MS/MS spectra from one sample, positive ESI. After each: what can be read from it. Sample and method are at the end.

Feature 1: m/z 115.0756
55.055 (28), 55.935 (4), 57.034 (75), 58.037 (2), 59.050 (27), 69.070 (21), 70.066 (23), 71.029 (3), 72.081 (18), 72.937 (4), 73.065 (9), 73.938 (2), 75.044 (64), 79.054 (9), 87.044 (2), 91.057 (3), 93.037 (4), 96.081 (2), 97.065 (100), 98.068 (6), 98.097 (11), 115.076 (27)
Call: Formula only (level 4): ion C6H11O2+; adduct uncertain. Retention time: 112 s.
Assigned peaks: m/z 55.055 C4H7+ loss of C2H4O2; m/z 57.034 C3H5O+ loss of C3H6O; m/z 59.050 C3H7O+ loss of C3H4O; m/z 69.070 C5H9+ loss of CH2O2; m/z 73.065 C4H9O+ loss of C2H2O; m/z 75.044 C3H7O2+ loss of C3H4; m/z 79.054 C6H7+ loss of 2 H2O; m/z 97.065 C6H9O+ loss of H2O; m/z 115.076 C6H11O2+ (precursor)

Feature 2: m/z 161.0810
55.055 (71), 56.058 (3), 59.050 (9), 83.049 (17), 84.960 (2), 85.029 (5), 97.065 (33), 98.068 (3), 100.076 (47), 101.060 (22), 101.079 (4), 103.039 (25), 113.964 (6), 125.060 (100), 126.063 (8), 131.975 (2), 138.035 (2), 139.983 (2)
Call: Likely formula C7H12O4 ([M+H]+, ion C7H13O4+). Confidence 0.99. Retention time: 33 s.
Assigned peaks: m/z 55.055 C4H7+; m/z 59.050 C3H7O+; m/z 83.049 C5H7O+ loss of C2H6O3; m/z 85.029 C4H5O2+ loss of C3H8O2; m/z 97.065 C6H9O+ loss of CH2O2 + H2O; m/z 101.060 C5H9O2+ loss of C2H4O2; m/z 103.039 C4H7O3+ loss of C3H6O; m/z 125.060 C7H9O2+ loss of 2 H2O

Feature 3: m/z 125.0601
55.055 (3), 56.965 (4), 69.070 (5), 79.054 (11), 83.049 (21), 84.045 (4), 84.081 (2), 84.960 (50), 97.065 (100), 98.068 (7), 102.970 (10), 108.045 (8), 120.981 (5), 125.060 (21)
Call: Ion formula C7H9O2+; adduct and structure open. Confidence 0.94. Retention time: 32 s.
Assigned peaks: m/z 69.070 C5H9+ loss of C2O2; m/z 79.054 C6H7+ loss of CH2O2; m/z 83.049 C5H7O+ loss of C2H2O; m/z 97.065 C6H9O+ loss of CO; m/z 125.060 C7H9O2+ (precursor)

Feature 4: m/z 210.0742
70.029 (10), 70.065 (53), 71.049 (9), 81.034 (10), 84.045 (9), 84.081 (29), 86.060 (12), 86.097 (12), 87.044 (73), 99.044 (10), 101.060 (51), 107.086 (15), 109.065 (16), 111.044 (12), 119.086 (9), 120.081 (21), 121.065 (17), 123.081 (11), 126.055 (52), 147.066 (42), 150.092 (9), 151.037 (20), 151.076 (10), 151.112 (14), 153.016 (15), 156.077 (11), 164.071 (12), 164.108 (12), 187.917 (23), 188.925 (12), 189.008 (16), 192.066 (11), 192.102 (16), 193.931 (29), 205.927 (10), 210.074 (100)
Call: Ion formula C8H13NNaO4+; adduct and structure open. Another ion of the same compound would help confirm this. Confidence 0.97. Retention time: 29 s.
Assigned peaks: m/z 70.029 C3H4NO+; m/z 70.065 C4H8N+; m/z 71.049 C4H7O+; m/z 81.034 C5H5O+; m/z 84.045 C4H6NO+; m/z 84.081 C5H10N+; m/z 86.060 C4H8NO+; m/z 86.097 C5H12N+; m/z 87.044 C4H7O2+; m/z 99.044 C5H7O2+; m/z 101.060 C5H9O2+; m/z 107.086 C8H11+; m/z 109.065 C7H9O+; m/z 111.044 C6H7O2+ loss of C2H6NNaO2; m/z 121.065 C8H9O+ loss of H4NNaO3; m/z 126.055 C6H8NO2+ loss of C2H5NaO2; m/z 147.066 C6H11O4+ loss of C2H2NNa; m/z 151.037 C6H8NaO3+ loss of C2H5NO; m/z 153.016 C5H6NaO4+ loss of C3H7N; m/z 210.074 C8H13NNaO4+ (precursor)

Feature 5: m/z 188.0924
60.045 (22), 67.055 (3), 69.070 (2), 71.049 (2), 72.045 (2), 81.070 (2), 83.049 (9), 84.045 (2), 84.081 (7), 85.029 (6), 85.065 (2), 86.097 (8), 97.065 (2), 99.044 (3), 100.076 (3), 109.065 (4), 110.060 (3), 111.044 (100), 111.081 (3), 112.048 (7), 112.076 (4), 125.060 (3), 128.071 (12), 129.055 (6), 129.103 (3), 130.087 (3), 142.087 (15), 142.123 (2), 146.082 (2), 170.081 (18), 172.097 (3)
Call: Ion formula C8H14NO4+; adduct and structure open. Confidence 0.99. Retention time: 28 s.
Assigned peaks: m/z 60.045 C2H6NO+; m/z 83.049 C5H7O+; m/z 84.081 C5H10N+; m/z 85.029 C4H5O2+; m/z 86.097 C5H12N+; m/z 111.044 C6H7O2+ loss of C2H7NO2; m/z 128.071 C6H10NO2+ loss of C2H4O2; m/z 129.055 C6H9O3+ loss of C2H5NO; m/z 142.087 C7H12NO2+ loss of CH2O2; m/z 170.081 C8H12NO3+ loss of H2O

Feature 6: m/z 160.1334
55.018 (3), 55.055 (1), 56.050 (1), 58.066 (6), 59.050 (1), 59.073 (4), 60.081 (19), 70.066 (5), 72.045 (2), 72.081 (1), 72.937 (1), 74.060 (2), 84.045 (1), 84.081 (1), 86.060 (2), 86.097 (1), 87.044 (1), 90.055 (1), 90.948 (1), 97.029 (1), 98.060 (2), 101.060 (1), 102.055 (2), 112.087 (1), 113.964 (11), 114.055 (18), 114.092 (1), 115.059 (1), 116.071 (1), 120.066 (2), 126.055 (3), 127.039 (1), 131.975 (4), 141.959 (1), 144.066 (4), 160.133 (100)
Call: Ion formula C8H18NO2+; adduct and structure open. Confidence 0.93. Retention time: 18 s.
Assigned peaks: m/z 55.018 C3H3O+; m/z 55.055 C4H7+; m/z 56.050 C3H6N+; m/z 58.066 C3H8N+; m/z 59.050 C3H7O+; m/z 60.081 C3H10N+; m/z 70.066 C4H8N+ loss of C4H10O2; m/z 72.045 C3H6NO+ loss of C5H12O; m/z 74.060 C3H8NO+ loss of C5H10O; m/z 84.045 C4H6NO+ loss of C4H12O; m/z 86.060 C4H8NO+ loss of C4H10O; m/z 87.044 C4H7O2+ loss of C4H11N; m/z 90.055 C3H8NO2+ loss of C5H10; m/z 98.060 C5H8NO+ loss of C3H10O; m/z 102.055 C4H8NO2+ loss of C4H10; m/z 160.133 C8H18NO2+ (precursor)

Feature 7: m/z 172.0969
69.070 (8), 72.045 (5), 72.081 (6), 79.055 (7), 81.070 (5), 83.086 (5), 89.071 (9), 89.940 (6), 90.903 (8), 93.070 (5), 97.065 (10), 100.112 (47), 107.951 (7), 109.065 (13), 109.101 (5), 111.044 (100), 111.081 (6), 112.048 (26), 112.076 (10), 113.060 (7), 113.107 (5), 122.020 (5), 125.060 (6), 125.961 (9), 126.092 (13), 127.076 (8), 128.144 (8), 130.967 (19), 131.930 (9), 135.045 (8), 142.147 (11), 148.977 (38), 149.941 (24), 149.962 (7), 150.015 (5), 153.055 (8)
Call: Ion formula C8H14NO3+; adduct and structure open. Confidence 0.95. Retention time: 94 s.
Assigned peaks: m/z 69.070 C5H9+; m/z 72.045 C3H6NO+; m/z 72.081 C4H10N+; m/z 79.055 C6H7+ loss of C2H7NO3; m/z 81.070 C6H9+ loss of C2H5NO3; m/z 83.086 C6H11+ loss of C2H3NO3; m/z 93.070 C7H9+ loss of CH5NO3; m/z 97.065 C6H9O+ loss of C2H5NO2; m/z 100.112 C6H14N+ loss of C2O3; m/z 109.065 C7H9O+ loss of CH5NO2; m/z 111.044 C6H7O2+ loss of C2H7NO; m/z 111.081 C7H11O+ loss of CH3NO2; m/z 112.076 C6H10NO+ loss of C2H4O2; m/z 113.060 C6H9O2+ loss of C2H5NO; m/z 125.060 C7H9O2+ loss of CH5NO; m/z 126.092 C7H12NO+ loss of CH2O2; m/z 127.076 C7H11O2+ loss of CH3NO

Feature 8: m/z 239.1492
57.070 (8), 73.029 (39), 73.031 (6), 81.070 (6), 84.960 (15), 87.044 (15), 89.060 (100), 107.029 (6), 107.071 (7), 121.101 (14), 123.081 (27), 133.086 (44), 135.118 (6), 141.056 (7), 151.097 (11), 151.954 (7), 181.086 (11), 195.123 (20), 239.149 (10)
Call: Likely formula C10H22O6 ([M+H]+, ion C10H23O6+). Likely class: Organooxygen compounds. Confidence 0.90. Retention time: 6 s.
Ranked candidates for C10H22O6 [M+H]+: pentaethylene glycol, OCCOCCOCCOCCOCCO (0.30); not listed (0.70)
Assigned peaks: m/z 57.070 C4H9+; m/z 73.029 C3H5O2+; m/z 81.070 C6H9+; m/z 87.044 C4H7O2+; m/z 89.060 C4H9O2+; m/z 107.071 C4H11O3+; m/z 133.086 C6H13O3+; m/z 151.097 C6H15O4+ loss of C4H8O2; m/z 195.123 C8H19O5+ loss of C2H4O; m/z 239.149 C10H23O6+ (precursor)

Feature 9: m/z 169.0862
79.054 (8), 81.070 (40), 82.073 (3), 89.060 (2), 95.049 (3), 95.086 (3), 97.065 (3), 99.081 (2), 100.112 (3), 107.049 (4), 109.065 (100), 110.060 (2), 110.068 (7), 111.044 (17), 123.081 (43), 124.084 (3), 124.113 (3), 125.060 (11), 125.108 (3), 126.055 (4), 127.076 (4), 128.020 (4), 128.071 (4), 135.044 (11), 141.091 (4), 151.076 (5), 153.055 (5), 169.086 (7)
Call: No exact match. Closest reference: Vanylglycol, COc1cc(C(O)CO)ccc1O ([M+H-H2O]+ 167.0703), shifted by +2.0157 (+H2). Ion formula C9H13O3+. Treat the relationship as a lead only. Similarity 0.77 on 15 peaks. Retention time: 79 s.
Assigned peaks: m/z 79.054 C6H7+ loss of C3H6O3; m/z 81.070 C6H9+ loss of C3H4O3; m/z 95.049 C6H7O+ loss of C3H6O2; m/z 95.086 C7H11+ loss of C2H2O3; m/z 97.065 C6H9O+ loss of C3H4O2; m/z 99.081 C6H11O+ loss of C3H2O2; m/z 107.049 C7H7O+ loss of C2H6O2; m/z 109.065 C7H9O+ loss of C2H4O2; m/z 111.044 C6H7O2+ loss of C3H6O; m/z 125.060 C7H9O2+ loss of C2H4O; m/z 127.076 C7H11O2+ loss of C2H2O; m/z 135.044 C8H7O2+ loss of CH6O; m/z 141.091 C8H13O2+ loss of CO; m/z 151.076 C9H11O2+ loss of H2O; m/z 153.055 C8H9O3+ loss of CH4; m/z 169.086 C9H13O3+ (precursor)

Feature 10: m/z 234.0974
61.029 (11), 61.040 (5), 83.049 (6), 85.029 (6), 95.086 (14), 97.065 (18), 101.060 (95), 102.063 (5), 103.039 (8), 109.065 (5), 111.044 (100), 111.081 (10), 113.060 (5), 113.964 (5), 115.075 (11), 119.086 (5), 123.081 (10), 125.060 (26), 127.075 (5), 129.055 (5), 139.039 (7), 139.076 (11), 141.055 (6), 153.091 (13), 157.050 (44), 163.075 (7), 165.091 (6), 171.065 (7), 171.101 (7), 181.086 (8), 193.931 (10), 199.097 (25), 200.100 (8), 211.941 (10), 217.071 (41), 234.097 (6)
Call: Likely formula C9H12O6 ([M+NH4]+, ion C9H16NO6+). Confidence 0.97. Retention time: 107 s.
Assigned peaks: m/z 61.029 C2H5O2+; m/z 83.049 C5H7O+; m/z 85.029 C4H5O2+; m/z 95.086 C7H11+; m/z 97.065 C6H9O+; m/z 101.060 C5H9O2+; m/z 103.039 C4H7O3+; m/z 109.065 C7H9O+; m/z 111.044 C6H7O2+; m/z 111.081 C7H11O+; m/z 113.060 C6H9O2+; m/z 115.075 C6H11O2+; m/z 125.060 C7H9O2+; m/z 127.075 C7H11O2+; m/z 129.055 C6H9O3+; m/z 139.039 C7H7O3+ loss of C2H9NO3; m/z 139.076 C8H11O2+ loss of CH5NO4; m/z 141.055 C7H9O3+ loss of C2H7NO3; m/z 157.050 C7H9O4+ loss of C2H7NO2; m/z 171.065 C8H11O4+ loss of CH5NO2; m/z 217.071 C9H13O6+ loss of NH3; m/z 234.097 C9H16NO6+ (precursor)

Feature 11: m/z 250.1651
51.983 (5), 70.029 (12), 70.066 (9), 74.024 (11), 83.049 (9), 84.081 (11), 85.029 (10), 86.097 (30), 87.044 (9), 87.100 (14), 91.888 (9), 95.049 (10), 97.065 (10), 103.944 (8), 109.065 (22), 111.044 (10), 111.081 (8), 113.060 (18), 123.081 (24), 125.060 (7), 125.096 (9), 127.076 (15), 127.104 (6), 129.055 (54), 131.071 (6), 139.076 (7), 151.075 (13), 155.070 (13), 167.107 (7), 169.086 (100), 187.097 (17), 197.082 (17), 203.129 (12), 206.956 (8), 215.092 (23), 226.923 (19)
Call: Ion formula C11H24NO5+; adduct and structure open. Confidence 0.92. Retention time: 44 s.
Assigned peaks: m/z 83.049 C5H7O+; m/z 85.029 C4H5O2+; m/z 87.044 C4H7O2+; m/z 95.049 C6H7O+; m/z 97.065 C6H9O+; m/z 109.065 C7H9O+; m/z 111.044 C6H7O2+; m/z 111.081 C7H11O+; m/z 113.060 C6H9O2+; m/z 125.060 C7H9O2+; m/z 125.096 C8H13O+; m/z 127.076 C7H11O2+; m/z 129.055 C6H9O3+; m/z 131.071 C6H11O3+; m/z 139.076 C8H11O2+; m/z 151.075 C9H11O2+ loss of C2H13NO3; m/z 155.070 C8H11O3+ loss of C3H13NO2; m/z 167.107 C10H15O2+ loss of CH9NO3; m/z 169.086 C9H13O3+ loss of C2H11NO2; m/z 187.097 C9H15O4+ loss of C2H9NO; m/z 203.129 C10H19O4+ loss of CH5NO

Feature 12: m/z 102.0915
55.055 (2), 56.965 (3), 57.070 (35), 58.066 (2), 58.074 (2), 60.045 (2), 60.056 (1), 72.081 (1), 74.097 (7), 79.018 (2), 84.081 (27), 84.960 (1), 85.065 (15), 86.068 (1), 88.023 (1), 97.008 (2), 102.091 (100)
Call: Ion formula C5H12NO+; adduct and structure open. Confidence 1.00. Retention time: 53 s.
Assigned peaks: m/z 55.055 C4H7+ loss of CH5NO; m/z 57.070 C4H9+ loss of CH3NO; m/z 58.066 C3H8N+ loss of C2H4O; m/z 60.045 C2H6NO+ loss of C3H6; m/z 74.097 C4H12N+ loss of CO; m/z 84.081 C5H10N+ loss of H2O; m/z 85.065 C5H9O+ loss of NH3; m/z 102.091 C5H12NO+ (precursor)

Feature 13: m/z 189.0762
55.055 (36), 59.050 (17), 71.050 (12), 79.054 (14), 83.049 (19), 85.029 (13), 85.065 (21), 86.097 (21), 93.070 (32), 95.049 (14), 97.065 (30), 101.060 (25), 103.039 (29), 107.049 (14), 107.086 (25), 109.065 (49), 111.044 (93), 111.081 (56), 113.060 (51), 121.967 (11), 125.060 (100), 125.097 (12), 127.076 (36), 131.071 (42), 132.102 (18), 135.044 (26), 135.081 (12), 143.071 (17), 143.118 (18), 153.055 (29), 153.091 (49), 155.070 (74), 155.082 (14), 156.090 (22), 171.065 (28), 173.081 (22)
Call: The ion is best explained as C8H13O5+. Retention time: 41 s.
Assigned peaks: m/z 55.055 C4H7+; m/z 59.050 C3H7O+; m/z 71.050 C4H7O+; m/z 79.054 C6H7+; m/z 83.049 C5H7O+; m/z 85.029 C4H5O2+; m/z 85.065 C5H9O+; m/z 93.070 C7H9+ loss of CH4O5; m/z 95.049 C6H7O+ loss of C2H6O4; m/z 97.065 C6H9O+ loss of C2H4O4; m/z 101.060 C5H9O2+ loss of C3H4O3; m/z 103.039 C4H7O3+ loss of C4H6O2; m/z 107.049 C7H7O+ loss of CH6O4; m/z 109.065 C7H9O+ loss of CH4O4; m/z 111.044 C6H7O2+ loss of C2H6O3; m/z 111.081 C7H11O+ loss of CH2O4; m/z 113.060 C6H9O2+ loss of C2H4O3; m/z 125.060 C7H9O2+ loss of CH2O2 + H2O; m/z 127.076 C7H11O2+ loss of CH2O3; m/z 131.071 C6H11O3+ loss of C2H2O2; m/z 135.044 C8H7O2+ loss of 3 H2O; m/z 143.071 C7H11O3+ loss of CH2O2; m/z 153.055 C8H9O3+ loss of 2 H2O; m/z 171.065 C8H11O4+ loss of H2O

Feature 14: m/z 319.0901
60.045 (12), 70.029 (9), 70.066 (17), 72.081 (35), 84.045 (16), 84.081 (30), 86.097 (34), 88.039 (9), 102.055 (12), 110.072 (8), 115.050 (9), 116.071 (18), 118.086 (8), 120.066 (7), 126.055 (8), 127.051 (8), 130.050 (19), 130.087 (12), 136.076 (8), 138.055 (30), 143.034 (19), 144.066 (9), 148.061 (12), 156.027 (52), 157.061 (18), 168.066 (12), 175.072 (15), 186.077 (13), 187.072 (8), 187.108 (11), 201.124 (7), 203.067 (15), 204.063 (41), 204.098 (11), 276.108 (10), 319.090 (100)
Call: Likely formula C13H16N2O6 ([M+Na]+, ion C13H16N2NaO6+). Confidence 0.97. Retention time: 30 s.
Ranked candidates for C13H16N2O6 [M+Na]+: Aspartyltyrosine, NC(CC(=O)O)C(=O)NC(Cc1ccc(O)cc1)C(=O)O (0.07); NC(CC(=O)NC(Cc1ccc(O)cc1)C(=O)O)C(=O)O (0.06); not listed (0.87)
Assigned peaks: m/z 60.045 C2H6NO+; m/z 70.029 C3H4NO+; m/z 70.066 C4H8N+; m/z 72.081 C4H10N+; m/z 84.045 C4H6NO+; m/z 84.081 C5H10N+; m/z 86.097 C5H12N+; m/z 88.039 C3H6NO2+; m/z 102.055 C4H8NO2+; m/z 115.050 C4H7N2O2+; m/z 116.071 C5H10NO2+; m/z 118.086 C5H12NO2+; m/z 120.066 C4H10NO3+; m/z 126.055 C6H8NO2+; m/z 127.051 C5H7N2O2+; m/z 130.050 C5H8NO3+; m/z 130.087 C6H12NO2+; m/z 136.076 C8H10NO+; m/z 138.055 C7H8NO2+; m/z 143.034 C6H7O4+; m/z 144.066 C6H10NO3+; m/z 148.061 C5H10NO4+; m/z 156.027 C4H7NNaO4+; m/z 157.061 C6H9N2O3+; m/z 168.066 C8H10NO3+; m/z 175.072 C6H11N2O4+; m/z 186.077 C8H12NO4+; m/z 187.072 C7H11N2O4+; m/z 203.067 C7H11N2O5+; m/z 204.063 C9H11NNaO3+; m/z 319.090 C13H16N2NaO6+ (precursor)

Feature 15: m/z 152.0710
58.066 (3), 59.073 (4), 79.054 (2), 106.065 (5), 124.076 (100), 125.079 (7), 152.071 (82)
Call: Ion formula C8H10NO2+; adduct and structure open. Likely class: Pyridines and derivatives. Confidence 1.00. Retention time: 21 s.
Assigned peaks: m/z 106.065 C7H8N+ loss of CH2O2; m/z 124.076 C7H10NO+ loss of CO; m/z 152.071 C8H10NO2+ (precursor)

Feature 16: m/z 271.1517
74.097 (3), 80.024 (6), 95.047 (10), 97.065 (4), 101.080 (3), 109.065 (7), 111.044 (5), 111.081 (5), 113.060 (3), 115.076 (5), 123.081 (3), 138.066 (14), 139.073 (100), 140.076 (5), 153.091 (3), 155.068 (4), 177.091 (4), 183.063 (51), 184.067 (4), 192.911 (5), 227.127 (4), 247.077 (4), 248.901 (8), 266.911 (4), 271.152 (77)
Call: No confident match or formula. Retention time: 108 s.

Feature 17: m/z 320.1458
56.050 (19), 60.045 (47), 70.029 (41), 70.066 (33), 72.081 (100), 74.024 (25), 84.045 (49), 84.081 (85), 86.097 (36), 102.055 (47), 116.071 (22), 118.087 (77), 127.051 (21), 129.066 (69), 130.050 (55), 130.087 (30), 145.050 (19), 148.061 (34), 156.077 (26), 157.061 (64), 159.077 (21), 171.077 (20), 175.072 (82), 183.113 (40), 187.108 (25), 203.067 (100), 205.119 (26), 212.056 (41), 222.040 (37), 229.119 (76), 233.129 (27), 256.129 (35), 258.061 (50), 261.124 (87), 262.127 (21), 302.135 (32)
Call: Likely formula C12H21N3O7 ([M+H]+, ion C12H22N3O7+). Confidence 0.94. Retention time: 24 s.
Assigned peaks: m/z 56.050 C3H6N+; m/z 60.045 C2H6NO+; m/z 70.029 C3H4NO+; m/z 70.066 C4H8N+; m/z 72.081 C4H10N+; m/z 74.024 C2H4NO2+; m/z 84.045 C4H6NO+; m/z 84.081 C5H10N+; m/z 86.097 C5H12N+; m/z 102.055 C4H8NO2+; m/z 116.071 C5H10NO2+; m/z 118.087 C5H12NO2+; m/z 127.051 C5H7N2O2+; m/z 129.066 C5H9N2O2+; m/z 130.050 C5H8NO3+; m/z 130.087 C6H12NO2+; m/z 145.050 C6H9O4+; m/z 148.061 C5H10NO4+; m/z 156.077 C6H10N3O2+; m/z 157.061 C6H9N2O3+; m/z 159.077 C6H11N2O3+; m/z 171.077 C7H11N2O3+; m/z 175.072 C6H11N2O4+; m/z 183.113 C9H15N2O2+; m/z 187.108 C8H15N2O3+; m/z 203.067 C7H11N2O5+; m/z 205.119 C8H17N2O4+; m/z 212.056 C9H10NO5+; m/z 229.119 C10H17N2O4+ loss of C2H5NO3; m/z 256.129 C11H18N3O4+ loss of CH2O2 + H2O; m/z 302.135 C12H20N3O6+ loss of H2O

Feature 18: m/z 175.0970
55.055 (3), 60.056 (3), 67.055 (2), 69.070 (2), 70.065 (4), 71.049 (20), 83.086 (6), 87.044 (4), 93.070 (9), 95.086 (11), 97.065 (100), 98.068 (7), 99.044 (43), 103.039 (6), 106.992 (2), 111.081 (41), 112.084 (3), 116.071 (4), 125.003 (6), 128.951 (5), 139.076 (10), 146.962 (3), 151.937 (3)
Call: Likely formula C8H14O4 ([M+H]+, ion C8H15O4+). Confidence 0.83. Retention time: 35 s.
Assigned peaks: m/z 71.049 C4H7O+; m/z 83.086 C6H11+ loss of C2H4O4; m/z 87.044 C4H7O2+ loss of C4H8O2; m/z 93.070 C7H9+ loss of CH6O4; m/z 95.086 C7H11+ loss of CH4O4; m/z 97.065 C6H9O+ loss of C2H6O3; m/z 99.044 C5H7O2+ loss of C3H8O2; m/z 103.039 C4H7O3+ loss of C4H8O; m/z 111.081 C7H11O+ loss of CH2O2 + H2O; m/z 139.076 C8H11O2+ loss of 2 H2O

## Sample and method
Sample origin: Mus musculus
Instrument: Q Exactive
Material: feces
Treatment: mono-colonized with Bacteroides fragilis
Dataset: Mono-Colonized GF Reporter Mice
MassIVE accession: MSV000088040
